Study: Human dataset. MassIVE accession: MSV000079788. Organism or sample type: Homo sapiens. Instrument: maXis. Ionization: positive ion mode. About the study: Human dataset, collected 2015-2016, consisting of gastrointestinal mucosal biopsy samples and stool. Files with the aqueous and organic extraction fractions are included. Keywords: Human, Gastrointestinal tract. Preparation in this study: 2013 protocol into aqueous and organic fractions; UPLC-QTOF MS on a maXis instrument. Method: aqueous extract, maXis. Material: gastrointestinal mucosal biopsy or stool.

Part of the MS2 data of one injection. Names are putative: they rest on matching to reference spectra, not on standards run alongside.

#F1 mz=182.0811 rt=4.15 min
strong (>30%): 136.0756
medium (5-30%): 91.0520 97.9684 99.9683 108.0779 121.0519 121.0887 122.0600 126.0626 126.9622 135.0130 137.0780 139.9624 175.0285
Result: Ion formula C9H12NO3+; adduct and structure open. May be an in-source fragment. (p = 1.00).
Peaks:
- 121.0887 = C8H11N+•
- 122.0600 = C7H8NO+ (C2H4O2 lost)
- 136.0756 = C8H10NO+ (CH2O2 lost)

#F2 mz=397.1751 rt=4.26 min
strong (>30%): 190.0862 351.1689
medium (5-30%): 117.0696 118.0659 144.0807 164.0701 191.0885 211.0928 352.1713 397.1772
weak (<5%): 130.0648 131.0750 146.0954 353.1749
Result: C22H24N2O5, [M+H]+: Benazeprilat or an isomer (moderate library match). O=C(O)CN1C(=O)C(NC(CCc2ccccc2)C(=O)O)CCc2ccccc21.
Peaks:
- 117.0696 = C9H9+
- 118.0659 = C8H8N+
- 130.0648 = C9H8N+
- 144.0807 = C10H10N+
- 146.0954 = C10H12N+
- 164.0701 = C9H10NO2+
- 190.0862 = C11H12NO2+
- 351.1689 = C21H23N2O3+ (CH2O2 lost)
- 397.1772 = C22H25N2O5+ precursor

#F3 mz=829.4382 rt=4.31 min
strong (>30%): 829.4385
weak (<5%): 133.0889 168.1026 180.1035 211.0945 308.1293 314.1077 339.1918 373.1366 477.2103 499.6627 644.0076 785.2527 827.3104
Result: Not annotated.

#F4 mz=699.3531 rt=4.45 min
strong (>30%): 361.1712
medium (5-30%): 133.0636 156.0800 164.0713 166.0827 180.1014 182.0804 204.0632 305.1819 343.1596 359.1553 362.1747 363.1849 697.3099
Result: No annotation.

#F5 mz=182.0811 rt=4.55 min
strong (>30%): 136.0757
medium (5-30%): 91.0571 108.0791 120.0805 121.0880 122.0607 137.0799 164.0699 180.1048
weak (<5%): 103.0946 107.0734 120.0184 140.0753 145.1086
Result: Ion C9H12NO3+, likely [M+H]+ of C9H11NO3; structure open. (p = 0.94).
Peaks:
- 120.0805 = C8H10N+ (CH2O3 lost)
- 121.0880 = C8H11N+•
- 122.0607 = C7H8NO+ (C2H4O2 lost)
- 136.0757 = C8H10NO+ (CH2O2 lost)
- 164.0699 = C9H10NO2+ (H2O lost)

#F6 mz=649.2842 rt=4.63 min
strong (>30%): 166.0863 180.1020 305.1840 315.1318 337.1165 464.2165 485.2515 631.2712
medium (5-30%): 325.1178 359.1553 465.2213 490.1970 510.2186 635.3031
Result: Ion C34H41N4O9+, likely [M+H]+ of C34H40N4O9; structure open. (p = 0.96).
Structure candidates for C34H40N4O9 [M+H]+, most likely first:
- CC1=C(CCO)C(=O)NC1Cc1[nH]c(C2c3[nH]c(Cc4[nH]c(C=O)c(C)c4CCO)c(C)c3C(=O)C2C(=O)O)c(CCC(=O)O)c1C (in silico), p=12%
- something else, p=88%
Peaks:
- 166.0863 = C9H12NO2+
- 180.1020 = C10H14NO2+
- 305.1840 = C17H25N2O3+
- 315.1318 = C17H19N2O4+
- 325.1178 = C18H17N2O4+
- 337.1165 = C19H17N2O4+
- 359.1553 = C14H23N4O7+
- 464.2165 = C26H30N3O5+
- 465.2213 = C23H33N2O8+
- 490.1970 = C27H28N3O6+

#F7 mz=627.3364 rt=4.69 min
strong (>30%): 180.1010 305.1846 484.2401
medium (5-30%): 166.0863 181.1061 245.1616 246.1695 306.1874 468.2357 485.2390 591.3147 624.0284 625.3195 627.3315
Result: Ion C33H47N4O8+, likely [M+H]+ of C33H46N4O8; structure open. Likely class: Tetrapyrroles and derivatives. (p = 0.94).
Peaks:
- 166.0863 = C9H12NO2+
- 180.1010 = C10H14NO2+
- 245.1616 = C10H21N4O3+
- 246.1695 = C12H24NO4+
- 305.1846 = C17H25N2O3+
- 485.2390 = C25H33N4O6+
- 591.3147 = C33H43N4O6+ (2 H2O lost)
- 627.3315 = C33H47N4O8+ precursor

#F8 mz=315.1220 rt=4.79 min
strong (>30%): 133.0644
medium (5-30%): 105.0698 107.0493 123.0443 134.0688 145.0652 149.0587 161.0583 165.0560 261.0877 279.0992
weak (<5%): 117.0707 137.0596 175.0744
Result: Ion C18H19O5+, likely [M+H]+ of C18H18O5; structure open. Likely class: Furanoid lignans. (p = 0.91).
Structure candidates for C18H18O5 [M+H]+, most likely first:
- 5-Hydroxyenterolactone, O=C1OCC(Cc2cccc(O)c2)C1Cc1cc(O)cc(O)c1, p=21%
- 4'-Hydroxyenterolactone, O=C1OCC(Cc2ccc(O)c(O)c2)C1Cc1cccc(O)c1, p=10%
- 4-Hydroxyenterolactone, O=C1OCC(Cc2cccc(O)c2)C1Cc1ccc(O)c(O)c1, p=8%
- 2-Hydroxyenterolactone, O=C1OCC(Cc2cccc(O)c2)C1Cc1cccc(O)c1O, p=4%
- 6-Hydroxyenterolactone, O=C1OCC(Cc2cccc(O)c2)C1Cc1cc(O)ccc1O, p=4%
- something else, p=53%
Peaks:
- 105.0698 = C8H9+
- 107.0493 = C7H7O+
- 117.0707 = C9H9+
- 123.0443 = C7H7O2+
- 133.0644 = C9H9O+
- 137.0596 = C8H9O2+
- 145.0652 = C10H9O+
- 149.0587 = C9H9O2+
- 175.0744 = C11H11O2+

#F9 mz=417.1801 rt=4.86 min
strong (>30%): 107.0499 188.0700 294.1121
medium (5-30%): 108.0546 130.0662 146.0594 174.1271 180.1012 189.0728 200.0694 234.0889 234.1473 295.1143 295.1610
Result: Ion C25H25N2O4+, likely [M+H]+ of C25H24N2O4; structure open. (p = 0.95).
Peaks:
- 107.0499 = C7H7O+
- 146.0594 = C9H8NO+
- 174.1271 = C12H16N+
- 180.1012 = C10H14NO2+
- 188.0700 = C11H10NO2+
- 200.0694 = C12H10NO2+
- 234.0889 = C13H14O4+•
- 294.1121 = C18H16NO3+

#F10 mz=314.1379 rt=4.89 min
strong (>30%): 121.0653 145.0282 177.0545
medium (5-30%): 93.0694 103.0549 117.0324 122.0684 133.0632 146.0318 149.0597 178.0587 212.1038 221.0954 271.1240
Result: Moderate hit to feruloyltyramine, C(Cc1ccc(O)cc1)NC(=O)C=Cc1ccc(O)c(OC)c1; C18H19NO4 as [M+H]+. The formula is firmer than the structure. Compound class: Benzenoids / Phenols.
Peaks:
- 93.0694 = C7H9+
- 103.0549 = C8H7+
- 117.0324 = C8H5O+
- 121.0653 = C8H9O+
- 145.0282 = C9H5O2+
- 149.0597 = C9H9O2+
- 177.0545 = C10H9O3+

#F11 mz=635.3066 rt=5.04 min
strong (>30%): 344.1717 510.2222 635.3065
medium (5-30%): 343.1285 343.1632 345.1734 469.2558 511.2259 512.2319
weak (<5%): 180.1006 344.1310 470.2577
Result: Ion C34H43N4O8+, likely [M+H]+ of C34H42N4O8; structure open. Likely class: Tetrapyrroles and derivatives. (p = 0.97).
Peaks:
- 343.1285 = C18H19N2O5+
- 344.1717 = C16H26NO7+
- 510.2222 = C27H32N3O7+

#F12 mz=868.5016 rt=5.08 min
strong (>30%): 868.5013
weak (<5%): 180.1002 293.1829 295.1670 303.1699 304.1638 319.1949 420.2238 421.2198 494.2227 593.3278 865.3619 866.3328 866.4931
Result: Unknown.
